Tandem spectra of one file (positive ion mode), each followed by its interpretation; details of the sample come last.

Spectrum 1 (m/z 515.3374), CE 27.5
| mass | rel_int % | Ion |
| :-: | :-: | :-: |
| 55.0551 | 23 | C4H7+ |
| 67.0551 | 33 | C5H7+ |
| 79.0550 | 38 | C6H7+ |
| 81.0706 | 31 | C6H9+ |
| 83.0862 | 11 | C6H11+ |
| 91.0549 | 27 | C7H7+ |
| 93.0705 | 35 | C7H9+ |
| 95.0862 | 18 | C7H11+ |
| 105.0705 | 20 | C8H9+ |
| 107.0860 | 18 | C8H11+ |
| 117.0702 | 15 | C9H9+ |
| 119.0860 | 16 | C9H11+ |
| 121.1015 | 12 | C9H13+ |
| 131.0858 | 16 | C10H11+ |
| 133.1016 | 14 | C10H13+ |
| 145.1014 | 19 | C11H13+ |
| 497.3263 | 12 | C31H45O5+ (loss of H2O) |
| 515.3369 | 100 | C31H47O6+ precursor |
Annotation: Composition C31H47O6+; not identified further.

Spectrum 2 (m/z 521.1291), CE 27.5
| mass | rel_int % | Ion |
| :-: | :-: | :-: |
| 81.0342 | 4 | C5H5O+ |
| 91.0548 | 10 | C7H7+ |
| 97.0289 | 5 | C5H5O2+ |
| 109.0288 | 7 | C6H5O2+ |
| 119.0495 | 24 | C8H7O+ |
| 127.0392 | 56 | C6H7O3+ |
| 147.0441 | 100 | C9H7O2+ |
| 165.0548 | 6 | C9H9O3+ |
| 395.0974 | 11 | C18H19O10+ (loss of C6H6O3) |
Annotation: Ion C24H25O13+, likely [M+H]+ of C24H24O13; structure open. Class: Cinnamic acids and derivatives.

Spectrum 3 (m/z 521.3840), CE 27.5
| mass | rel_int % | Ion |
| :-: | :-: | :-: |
| 55.0552 | 21 | C4H7+ |
| 57.0708 | 42 | C4H9+ |
| 67.0551 | 28 | C5H7+ |
| 69.0707 | 16 | C5H9+ |
| 71.0864 | 28 | C5H11+ |
| 79.0550 | 21 | C6H7+ |
| 81.0343 | 11 | C5H5O+ |
| 81.0706 | 40 | C6H9+ |
| 83.0863 | 24 | C6H11+ |
| 85.1019 | 13 | C6H13+ |
| 91.0549 | 14 | C7H7+ |
| 93.0705 | 22 | C7H9+ |
| 95.0862 | 32 | C7H11+ |
| 109.1016 | 17 | C8H13+ |
| 135.1172 | 13 | C10H15+ |
| 145.1013 | 14 | C11H13+ |
| 163.1120 | 23 | C11H15O+ |
| 521.3846 | 100 | C31H53O6+ precursor |
Annotation: Composition C31H53O6+; not identified further.

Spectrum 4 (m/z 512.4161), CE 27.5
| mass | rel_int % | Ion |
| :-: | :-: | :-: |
| 55.0550 | 4 | C4H7+ |
| 57.0708 | 32 | C4H9+ |
| 69.0706 | 5 | C5H9+ |
| 70.0658 | 8 |  |
| 71.0864 | 27 | C5H11+ |
| 85.1019 | 15 | C6H13+ |
| 88.0763 | 10 |  |
| 89.0604 | 100 | C4H9O2+ |
| 102.0916 | 5 |  |
| 133.0861 | 73 | C6H13O3+ |
| 177.1125 | 28 | C8H17O4+ |
| 221.1386 | 6 | C10H21O5+ |
| 239.1488 | 5 | C10H23O6+ |
| 256.2635 | 19 | C16H34NO+ |
| 283.1748 | 5 | C12H27O7+ |
| 283.2634 | 23 |  |
| 327.2015 | 46 | C14H31O8+ (loss of C12H27N) |
| 495.3860 | 5 |  |
Annotation: Composition C26H58NO8+; not identified further. Class: Organooxygen compounds.

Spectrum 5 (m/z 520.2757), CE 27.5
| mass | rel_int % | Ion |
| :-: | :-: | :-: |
| 81.0707 | 88 | C6H9+ |
| 85.0292 | 79 | C4H5O2+ |
| 91.0547 | 46 | C7H7+ |
| 93.0706 | 87 | C7H9+ |
| 95.0862 | 63 | C7H11+ |
| 105.0189 | 52 | C3H5O4+ |
| 105.0704 | 100 | C8H9+ |
| 107.0861 | 80 | C8H11+ |
| 109.1016 | 47 | C8H13+ |
| 119.0859 | 72 | C9H11+ |
| 121.1016 | 58 | C9H13+ |
| 127.0396 | 50 | C6H7O3+ |
| 145.1016 | 78 | C11H13+ |
| 159.1171 | 48 | C12H15+ |
| 161.1328 | 70 | C12H17+ |
| 201.1645 | 61 | C15H21+ |
| 271.0594 | 44 |  |
| 272.0636 | 56 |  |
Annotation: Ion C24H42NO11+, likely [M+NH4]+ of C24H38O11; structure open.

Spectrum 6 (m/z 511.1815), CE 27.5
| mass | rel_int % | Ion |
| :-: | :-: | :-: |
| 81.0342 | 7 | C5H5O+ |
| 91.0547 | 6 | C7H7+ |
| 93.0705 | 4 | C7H9+ |
| 117.0703 | 41 | C9H9+ |
| 119.0856 | 4 | C9H11+ |
| 127.0392 | 100 | C6H7O3+ |
| 135.0806 | 6 | C9H11O+ |
| 149.0964 | 5 | C10H13O+ |
| 163.0756 | 9 | C10H11O2+ |
| 177.0913 | 10 | C11H13O2+ |
| 195.1015 | 8 | C11H15O3+ |
| 205.0859 | 5 | C12H13O3+ |
| 223.0966 | 4 | C12H15O4+ |
| 241.1074 | 7 | C12H17O5+ |
Annotation: Best ion formula, uncertain: C24H31O12+.

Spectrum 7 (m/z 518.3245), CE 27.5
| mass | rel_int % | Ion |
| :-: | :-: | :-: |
| 60.0817 | 17 | C3H10N+ |
| 71.0738 | 7 |  |
| 86.0971 | 55 | C5H12N+ |
| 98.9847 | 5 | H4O4P+ |
| 104.1075 | 97 | C5H14NO+ |
| 125.0001 | 31 | C2H6O4P+ |
| 184.0735 | 100 | C5H15NO4P+ |
| 500.3144 | 7 | C26H47NO6P+ (loss of H2O) |
| 518.3245 | 24 | C26H49NO7P+ precursor |
Annotation: [M+H]+ of LPC 18:3, C26H48NO7P (rule-based lipid annotation).

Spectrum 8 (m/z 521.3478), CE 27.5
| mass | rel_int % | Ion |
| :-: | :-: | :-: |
| 81.0706 | 38 | C6H9+ |
| 91.0548 | 30 | C7H7+ |
| 93.0705 | 39 | C7H9+ |
| 105.0703 | 40 | C8H9+ |
| 107.0860 | 50 | C8H11+ |
| 119.0858 | 57 | C9H11+ |
| 121.1016 | 40 | C9H13+ |
| 127.0392 | 37 | C6H7O3+ |
| 133.1013 | 60 | C10H13+ |
| 145.1014 | 44 | C11H13+ |
| 147.0442 | 100 | C9H7O2+ |
| 147.1171 | 51 | C11H15+ |
| 159.1171 | 43 | C12H15+ |
| 163.0392 | 77 | C9H7O3+ |
| 173.1326 | 37 | C13H17+ |
| 205.1592 | 69 | C14H21O+ |
| 467.3150 | 39 |  |
| 485.3267 | 64 | C30H45O5+ (loss of 2 H2O) |
Annotation: Ion C30H49O7+, likely [M+H]+ of C30H48O7; structure open. Class: Prenol lipids.

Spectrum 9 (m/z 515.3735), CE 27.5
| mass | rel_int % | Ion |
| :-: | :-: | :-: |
| 55.0551 | 19 | C4H7+ |
| 67.0551 | 54 | C5H7+ |
| 69.0707 | 14 | C5H9+ |
| 79.0550 | 51 | C6H7+ |
| 81.0706 | 42 | C6H9+ |
| 91.0548 | 31 | C7H7+ |
| 93.0705 | 57 | C7H9+ |
| 95.0860 | 29 | C7H11+ |
| 105.0704 | 21 | C8H9+ |
| 107.0860 | 32 | C8H11+ |
| 109.1017 | 14 | C8H13+ |
| 119.0858 | 17 | C9H11+ |
| 121.1015 | 16 | C9H13+ |
| 131.0859 | 15 | C10H11+ |
| 133.1013 | 12 | C10H13+ |
| 135.1169 | 34 | C10H15+ |
| 145.1013 | 18 | C11H13+ |
| 515.3756 | 100 | C32H51O5+ precursor |
Annotation: Composition C32H51O5+; not identified further.

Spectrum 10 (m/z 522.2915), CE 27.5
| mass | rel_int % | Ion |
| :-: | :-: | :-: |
| 71.0499 | 24 | C4H7O+ |
| 79.0551 | 29 | C6H7+ |
| 81.0706 | 96 | C6H9+ |
| 91.0547 | 25 | C7H7+ |
| 93.0706 | 45 | C7H9+ |
| 95.0862 | 28 | C7H11+ |
| 105.0189 | 25 | C3H5O4+ |
| 105.0704 | 59 | C8H9+ |
| 107.0861 | 59 | C8H11+ |
| 109.1015 | 33 | C8H13+ |
| 119.0859 | 81 | C9H11+ |
| 123.1172 | 21 | C9H15+ |
| 127.1122 | 25 | C8H15O+ |
| 133.1015 | 43 | C10H13+ |
| 135.1170 | 100 | C10H15+ |
| 147.1170 | 24 | C11H15+ |
| 203.1796 | 71 | C15H23+ |
| 221.1905 | 49 | C15H25O+ |
Annotation: Ion C24H44NO11+, likely [M+NH4]+ of C24H40O11; structure open.

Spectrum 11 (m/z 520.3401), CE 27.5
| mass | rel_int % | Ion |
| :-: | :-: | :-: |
| 60.0817 | 18 | C3H10N+ |
| 71.0738 | 7 |  |
| 86.0971 | 51 | C5H12N+ |
| 98.9848 | 4 |  |
| 104.1075 | 100 | C5H14NO+ |
| 125.0001 | 29 | C2H6O4P+ |
| 184.0735 | 99 | C5H15NO4P+ |
| 502.3290 | 8 | C26H49NO6P+ (loss of H2O) |
| 520.3404 | 23 | C26H51NO7P+ precursor |
Annotation: Level 3: LPC 18:2 | C26H50NO7P | [M+H]+.

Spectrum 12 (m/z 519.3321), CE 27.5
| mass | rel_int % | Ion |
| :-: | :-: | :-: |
| 81.0707 | 50 | C6H9+ |
| 91.0546 | 40 | C7H7+ |
| 93.0705 | 51 | C7H9+ |
| 95.0863 | 43 | C7H11+ |
| 105.0704 | 86 | C8H9+ |
| 107.0859 | 58 | C8H11+ |
| 119.0860 | 100 | C9H11+ |
| 131.0857 | 86 | C10H11+ |
| 133.1013 | 60 | C10H13+ |
| 145.1013 | 85 | C11H13+ |
| 147.1171 | 42 | C11H15+ |
| 157.1013 | 48 | C12H13+ |
| 159.1171 | 57 | C12H15+ |
| 173.1328 | 84 | C13H17+ |
| 185.1326 | 45 | C14H17+ |
| 187.1485 | 60 | C14H19+ |
| 191.1433 | 43 | C13H19O+ |
| 205.1587 | 63 | C14H21O+ |
Annotation: Ion C30H47O7+, likely [M+H]+ of C30H46O7; structure open. Class: Prenol lipids.

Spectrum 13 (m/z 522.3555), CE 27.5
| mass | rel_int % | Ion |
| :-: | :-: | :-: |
| 60.0816 | 17 | C3H10N+ |
| 71.0738 | 7 |  |
| 86.0971 | 51 | C5H12N+ |
| 98.9846 | 5 | H4O4P+ |
| 104.1075 | 99 | C5H14NO+ |
| 125.0001 | 29 | C2H6O4P+ |
| 184.0735 | 100 | C5H15NO4P+ |
| 504.3448 | 8 | C26H51NO6P+ (loss of H2O) |
| 522.3556 | 28 | C26H53NO7P+ precursor |
Annotation: [M+H]+ of LPC 18:1, C26H52NO7P (rule-based lipid annotation).

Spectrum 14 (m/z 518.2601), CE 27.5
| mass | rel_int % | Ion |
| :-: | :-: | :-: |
| 69.0344 | 40 | C4H5O+ |
| 81.0342 | 44 | C5H5O+ |
| 85.0291 | 100 | C4H5O2+ |
| 87.0085 | 44 | C3H3O3+ |
| 93.0705 | 52 | C7H9+ |
| 97.0291 | 61 | C5H5O2+ |
| 105.0703 | 37 | C8H9+ |
| 107.0860 | 67 | C8H11+ |
| 109.0290 | 41 | C6H5O2+ |
| 109.1018 | 26 | C8H13+ |
| 119.0861 | 31 | C9H11+ |
| 127.0393 | 68 | C6H7O3+ |
| 133.1014 | 34 | C10H13+ |
| 135.1172 | 58 | C10H15+ |
| 145.0494 | 33 | C6H9O4+ |
| 159.0291 | 26 | C6H7O5+ |
| 189.1643 | 45 | C14H21+ |
| 235.1696 | 36 | C15H23O2+ |
Annotation: Ion C24H40NO11+, likely [M+NH4]+ of C24H36O11; structure open.

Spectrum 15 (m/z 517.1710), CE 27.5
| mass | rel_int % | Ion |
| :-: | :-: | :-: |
| 81.0345 | 5 | C5H5O+ |
| 91.0549 | 10 | C7H7+ |
| 97.0290 | 6 | C5H5O2+ |
| 105.0703 | 5 | C8H9+ |
| 109.0289 | 7 | C6H5O2+ |
| 119.0496 | 23 | C8H7O+ |
| 119.0861 | 4 | C9H11+ |
| 127.0393 | 7 | C6H7O3+ |
| 147.0443 | 100 | C9H7O2+ |
| 165.0548 | 5 | C9H9O3+ |
| 191.1435 | 4 |  |
| 395.0973 | 10 | C18H19O10+ (loss of C8H10O) |
| 453.3014 | 4 |  |
Annotation: Composition C26H29O11+; not identified further. Class: Cinnamic acids and derivatives.

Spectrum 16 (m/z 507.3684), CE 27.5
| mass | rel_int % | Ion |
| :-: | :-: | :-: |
| 55.0552 | 28 | C4H7+ |
| 67.0551 | 100 | C5H7+ |
| 69.0707 | 20 | C5H9+ |
| 79.0550 | 38 | C6H7+ |
| 81.0706 | 76 | C6H9+ |
| 83.0863 | 23 | C6H11+ |
| 91.0549 | 24 | C7H7+ |
| 93.0706 | 39 | C7H9+ |
| 95.0862 | 51 | C7H11+ |
| 107.0861 | 30 | C8H11+ |
| 109.1017 | 56 | C8H13+ |
| 119.0859 | 21 | C9H11+ |
| 121.1016 | 20 | C9H13+ |
| 135.1170 | 18 | C10H15+ |
| 229.1435 | 29 | C12H21O4+ |
| 261.2217 | 29 | C18H29O+ |
| 489.3585 | 33 | C30H49O5+ (loss of H2O) |
| 507.3664 | 22 | C30H51O6+ precursor |
Annotation: Composition C30H51O6+; not identified further.

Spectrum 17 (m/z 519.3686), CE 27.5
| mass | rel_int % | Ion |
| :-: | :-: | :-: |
| 55.0551 | 29 | C4H7+ |
| 67.0551 | 83 | C5H7+ |
| 69.0707 | 20 | C5H9+ |
| 79.0550 | 41 | C6H7+ |
| 81.0342 | 43 | C5H5O+ |
| 81.0706 | 100 | C6H9+ |
| 83.0863 | 32 | C6H11+ |
| 85.0291 | 21 | C4H5O2+ |
| 91.0548 | 46 | C7H7+ |
| 93.0705 | 29 | C7H9+ |
| 95.0498 | 24 | C6H7O+ |
| 95.0862 | 37 | C7H11+ |
| 105.0704 | 30 | C8H9+ |
| 119.0859 | 27 | C9H11+ |
| 121.1015 | 17 | C9H13+ |
| 193.1225 | 44 | C12H17O2+ |
| 211.1331 | 48 | C12H19O3+ |
| 519.3678 | 86 | C31H51O6+ precursor |
Annotation: Composition C31H51O6+; not identified further.

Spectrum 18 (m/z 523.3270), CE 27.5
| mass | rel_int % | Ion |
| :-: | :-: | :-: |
| 67.0551 | 38 | C5H7+ |
| 69.0343 | 35 | C4H5O+ |
| 69.0707 | 41 | C5H9+ |
| 79.0550 | 22 | C6H7+ |
| 81.0343 | 20 | C5H5O+ |
| 81.0706 | 100 | C6H9+ |
| 85.0291 | 27 | C4H5O2+ |
| 91.0548 | 20 | C7H7+ |
| 93.0705 | 46 | C7H9+ |
| 95.0861 | 86 | C7H11+ |
| 105.0704 | 26 | C8H9+ |
| 107.0860 | 40 | C8H11+ |
| 109.1017 | 46 | C8H13+ |
| 119.0859 | 27 | C9H11+ |
| 121.1014 | 27 | C9H13+ |
| 123.1172 | 33 | C9H15+ |
| 137.1325 | 23 | C10H17+ |
| 149.1328 | 29 | C11H17+ |
Annotation: Composition C29H47O8+; not identified further. Class: Prenol lipids.

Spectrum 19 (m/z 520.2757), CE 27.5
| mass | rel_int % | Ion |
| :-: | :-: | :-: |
| 71.0499 | 33 | C4H7O+ |
| 79.0550 | 21 | C6H7+ |
| 81.0706 | 39 | C6H9+ |
| 91.0547 | 21 | C7H7+ |
| 93.0705 | 38 | C7H9+ |
| 95.0861 | 44 | C7H11+ |
| 105.0704 | 52 | C8H9+ |
| 107.0860 | 37 | C8H11+ |
| 119.0857 | 21 | C9H11+ |
| 121.1015 | 26 | C9H13+ |
| 125.0964 | 28 | C8H13O+ |
| 133.1014 | 88 | C10H13+ |
| 143.1070 | 39 | C8H15O2+ |
| 145.1012 | 21 | C11H13+ |
| 147.1168 | 25 | C11H15+ |
| 149.1327 | 33 | C11H17+ |
| 167.1432 | 100 | C11H19O+ |
| 219.1744 | 57 | C15H23O+ |
Annotation: Ion C24H42NO11+, likely [M+NH4]+ of C24H38O11; structure open.

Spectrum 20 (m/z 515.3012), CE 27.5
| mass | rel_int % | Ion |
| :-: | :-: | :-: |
| 105.0704 | 98 | C8H9+ |
| 107.0861 | 37 | C8H11+ |
| 119.0860 | 60 | C9H11+ |
| 131.0859 | 74 | C10H11+ |
| 133.1016 | 33 | C10H13+ |
| 145.1015 | 71 | C11H13+ |
| 147.1171 | 35 | C11H15+ |
| 157.1016 | 34 | C12H13+ |
| 159.1174 | 42 | C12H15+ |
| 171.1173 | 38 | C13H15+ |
| 173.1329 | 100 | C13H17+ |
| 185.1327 | 33 | C14H17+ |
| 191.1435 | 33 | C13H19O+ |
| 199.1485 | 33 | C15H19+ |
| 217.1229 | 35 | C14H17O2+ |
| 263.1283 | 66 | C15H19O4+ |
| 451.2854 | 53 | C29H39O4+ (loss of CH2O2 + H2O) |
| 469.2972 | 38 | C29H41O5+ (loss of CH2O2) |
Annotation: Composition C30H43O7+; not identified further.

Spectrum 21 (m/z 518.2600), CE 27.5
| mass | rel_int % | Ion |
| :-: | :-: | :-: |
| 69.0343 | 60 | C4H5O+ |
| 81.0343 | 57 | C5H5O+ |
| 81.0706 | 34 | C6H9+ |
| 85.0291 | 100 | C4H5O2+ |
| 87.0084 | 50 | C3H3O3+ |
| 93.0704 | 55 | C7H9+ |
| 97.0291 | 66 | C5H5O2+ |
| 105.0187 | 41 | C3H5O4+ |
| 105.0703 | 47 | C8H9+ |
| 107.0859 | 84 | C8H11+ |
| 109.0288 | 54 | C6H5O2+ |
| 119.0859 | 33 | C9H11+ |
| 127.0393 | 76 | C6H7O3+ |
| 133.1014 | 53 | C10H13+ |
| 135.1170 | 59 | C10H15+ |
| 145.0494 | 39 | C6H9O4+ |
| 189.1642 | 55 | C14H21+ |
| 235.1692 | 43 | C15H23O2+ |
Annotation: Ion C24H40NO11+, likely [M+NH4]+ of C24H36O11; structure open.

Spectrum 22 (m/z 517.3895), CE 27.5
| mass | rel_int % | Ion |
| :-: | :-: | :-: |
| 55.0552 | 17 | C4H7+ |
| 67.0551 | 39 | C5H7+ |
| 69.0708 | 18 | C5H9+ |
| 79.0550 | 30 | C6H7+ |
| 81.0707 | 46 | C6H9+ |
| 91.0549 | 24 | C7H7+ |
| 93.0706 | 39 | C7H9+ |
| 95.0862 | 32 | C7H11+ |
| 105.0704 | 31 | C8H9+ |
| 107.0861 | 20 | C8H11+ |
| 119.0860 | 28 | C9H11+ |
| 121.1017 | 20 | C9H13+ |
| 131.0859 | 21 | C10H11+ |
| 133.1015 | 18 | C10H13+ |
| 145.1014 | 17 | C11H13+ |
| 159.1173 | 16 | C12H15+ |
| 499.3805 | 22 | C32H51O4+ (loss of H2O) |
| 517.3903 | 100 | C32H53O5+ precursor |
Annotation: Composition C32H53O5+; not identified further.

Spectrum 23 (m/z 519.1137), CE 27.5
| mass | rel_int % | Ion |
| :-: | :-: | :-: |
| 121.0287 | 16 | C7H5O2+ |
| 165.0188 | 8 | C8H5O4+ |
| 256.0728 | 7 |  |
| 271.0604 | 6 | C15H11O5+ |
| 283.0604 | 58 | C16H11O5+ |
| 284.0679 | 27 | C16H12O5+• |
| 295.0603 | 36 | C17H11O5+ |
| 297.0757 | 17 | C17H13O5+ |
| 309.0754 | 6 |  |
| 313.0707 | 100 | C17H13O6+ |
| 323.0914 | 8 | C19H15O5+ (loss of C5H8O8) |
| 337.0707 | 17 | C19H13O6+ (loss of C5H10O7) |
| 379.0814 | 10 | C21H15O7+ (loss of C3H8O6) |
| 439.1024 | 10 |  |
| 457.1129 | 7 |  |
| 483.0915 | 7 |  |
| 501.1031 | 12 | C24H21O12+ (loss of H2O) |
| 519.1134 | 27 | C24H23O13+ precursor |
Annotation: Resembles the [M+H-H2O]+ spectrum of Eriodictyol-7-O-glucoside (O=C1CC(c2ccc(O)c(O)c2)Oc2cc(OC3OC(CO)C(O)C(O)C3O)cc(O)c21, m/z 433.1129); the precursor differs by +C3H2O3. Ion formula C24H23O13+. The scaffold is a hypothesis.

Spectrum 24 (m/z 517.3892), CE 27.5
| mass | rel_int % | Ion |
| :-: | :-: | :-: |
| 67.0551 | 36 | C5H7+ |
| 69.0707 | 15 | C5H9+ |
| 79.0550 | 25 | C6H7+ |
| 81.0706 | 33 | C6H9+ |
| 91.0546 | 19 | C7H7+ |
| 93.0705 | 30 | C7H9+ |
| 95.0861 | 28 | C7H11+ |
| 105.0704 | 26 | C8H9+ |
| 107.0860 | 23 | C8H11+ |
| 109.1016 | 15 | C8H13+ |
| 119.0859 | 24 | C9H11+ |
| 121.1015 | 18 | C9H13+ |
| 131.0858 | 15 | C10H11+ |
| 133.1015 | 16 | C10H13+ |
| 145.1014 | 16 | C11H13+ |
| 425.3419 | 15 | C29H45O2+ (loss of C3H8O3) |
| 499.3798 | 17 | C32H51O4+ (loss of H2O) |
| 517.3897 | 100 | C32H53O5+ precursor |
Annotation: Composition C32H53O5+; not identified further.

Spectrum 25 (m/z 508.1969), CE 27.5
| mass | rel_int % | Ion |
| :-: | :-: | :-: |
| 137.0598 | 65 | C8H9O2+ |
| 145.0649 | 7 | C10H9O+ |
| 201.0548 | 46 | C12H9O3+ |
| 206.0730 | 6 |  |
| 233.0591 | 6 |  |
| 234.0676 | 20 | C16H10O2+• |
| 245.0596 | 6 | C17H9O2+ |
| 249.0917 | 6 | C17H13O2+ |
| 262.0624 | 20 | C17H10O3+• |
| 277.0862 | 21 | C18H13O3+ |
| 290.0576 | 32 | C18H10O4+• |
| 305.0810 | 48 | C19H13O4+ |
| 307.0959 | 6 |  |
| 325.1069 | 23 | C19H17O5+ (loss of C9H13NO3) |
| 337.1071 | 100 | C20H17O5+ (loss of C8H13NO3) |
| 355.1181 | 15 | C20H19O6+ (loss of C8H11NO2) |
| 460.1781 | 7 |  |
| 490.1864 | 16 | C28H28NO7+ (loss of H2O) |
Annotation: Ion C28H30NO8+, likely [M+H]+ of C28H29NO8; structure open. Class: 2-arylbenzofuran flavonoids.
Structure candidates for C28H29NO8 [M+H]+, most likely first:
COc1cc(C2Oc3c(OC)cc(C=CC(=O)NCC(O)c4ccc(O)cc4)cc3C2CO)ccc1O (in silico) 0.12
something else 0.88

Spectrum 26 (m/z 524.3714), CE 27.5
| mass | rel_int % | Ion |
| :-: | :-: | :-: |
| 57.0708 | 3 |  |
| 60.0817 | 16 | C3H10N+ |
| 71.0738 | 6 |  |
| 86.0971 | 52 | C5H12N+ |
| 98.9847 | 4 | H4O4P+ |
| 104.1075 | 100 | C5H14NO+ |
| 125.0002 | 29 | C2H6O4P+ |
| 184.0736 | 99 | C5H15NO4P+ |
| 506.3610 | 9 | C26H53NO6P+ (loss of H2O) |
| 524.3718 | 29 | C26H55NO7P+ precursor |
Annotation: Lipid: LPC 18:0 (C26H54NO7P, [M+H]+).

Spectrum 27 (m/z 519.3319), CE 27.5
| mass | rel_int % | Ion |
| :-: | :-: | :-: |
| 91.0543 | 36 |  |
| 93.0704 | 44 | C7H9+ |
| 95.0860 | 40 | C7H11+ |
| 105.0703 | 70 | C8H9+ |
| 107.0860 | 61 | C8H11+ |
| 119.0859 | 100 | C9H11+ |
| 121.1013 | 37 | C9H13+ |
| 131.0858 | 73 | C10H11+ |
| 133.1014 | 70 | C10H13+ |
| 145.1014 | 56 | C11H13+ |
| 147.1170 | 58 | C11H15+ |
| 159.1172 | 35 | C12H15+ |
| 173.1329 | 40 | C13H17+ |
| 175.1483 | 58 | C13H19+ |
| 187.1483 | 73 | C14H19+ |
| 201.1644 | 49 | C15H21+ |
| 437.3042 | 49 |  |
| 455.3145 | 39 |  |
Annotation: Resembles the [M+H]+ spectrum of ilexgeninA (CC1CCC2(C(=O)O)CCC3(C)C(=CCC4C5(C)CCC(O)C(C)(C(=O)O)C5CCC43C)C2C1(C)O, m/z 503.3367); the precursor differs by +O. Formula C30H46O7, [M+H]+. The formula is firmer than the structure.

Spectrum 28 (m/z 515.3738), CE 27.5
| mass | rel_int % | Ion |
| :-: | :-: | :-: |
| 55.0552 | 15 | C4H7+ |
| 67.0551 | 54 | C5H7+ |
| 69.0707 | 15 | C5H9+ |
| 79.0550 | 49 | C6H7+ |
| 81.0707 | 42 | C6H9+ |
| 91.0549 | 28 | C7H7+ |
| 93.0705 | 58 | C7H9+ |
| 95.0861 | 25 | C7H11+ |
| 105.0704 | 22 | C8H9+ |
| 107.0860 | 34 | C8H11+ |
| 109.1015 | 11 | C8H13+ |
| 117.0702 | 11 | C9H9+ |
| 119.0859 | 18 | C9H11+ |
| 121.1016 | 19 | C9H13+ |
| 131.0857 | 14 | C10H11+ |
| 135.1171 | 40 | C10H15+ |
| 145.1010 | 14 | C11H13+ |
| 515.3738 | 100 | C32H51O5+ precursor |
Annotation: Composition C32H51O5+; not identified further.

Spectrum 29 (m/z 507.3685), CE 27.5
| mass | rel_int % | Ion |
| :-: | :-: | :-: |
| 55.0552 | 26 | C4H7+ |
| 67.0551 | 100 | C5H7+ |
| 69.0708 | 20 | C5H9+ |
| 79.0550 | 29 | C6H7+ |
| 81.0706 | 67 | C6H9+ |
| 83.0862 | 20 | C6H11+ |
| 91.0549 | 22 | C7H7+ |
| 93.0705 | 36 | C7H9+ |
| 95.0861 | 46 | C7H11+ |
| 107.0861 | 24 | C8H11+ |
| 109.1017 | 61 | C8H13+ |
| 121.1015 | 17 | C9H13+ |
| 173.1176 | 15 | C9H17O3+ |
| 229.1438 | 30 | C12H21O4+ |
| 261.2219 | 23 | C18H29O+ |
| 335.2590 | 19 | C21H35O3+ (loss of C9H16O3) |
| 489.3580 | 32 | C30H49O5+ (loss of H2O) |
| 507.3670 | 17 | C30H51O6+ precursor |
Annotation: Composition C30H51O6+; not identified further.

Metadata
Organism listed for the study: Perilla frutescens
Acquired on: Q Exactive
Study: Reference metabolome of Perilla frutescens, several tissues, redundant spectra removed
